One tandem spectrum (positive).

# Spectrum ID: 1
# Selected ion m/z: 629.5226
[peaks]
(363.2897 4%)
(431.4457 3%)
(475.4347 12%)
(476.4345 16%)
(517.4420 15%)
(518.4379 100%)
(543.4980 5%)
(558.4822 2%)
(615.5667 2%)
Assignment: Unknown. Elutes at 33.4 min.

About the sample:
Organism: Homo sapiens
MS platform: LTQ Orbitrap Velos
Study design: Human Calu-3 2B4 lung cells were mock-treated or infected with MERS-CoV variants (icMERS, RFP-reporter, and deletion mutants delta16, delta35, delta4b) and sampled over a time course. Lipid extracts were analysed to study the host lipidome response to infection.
Material: Calu-3 2B4 cells
Treatment: icMERS-CoV infection
Time: 18 hours
Method: lipidomics, positive mode
Project: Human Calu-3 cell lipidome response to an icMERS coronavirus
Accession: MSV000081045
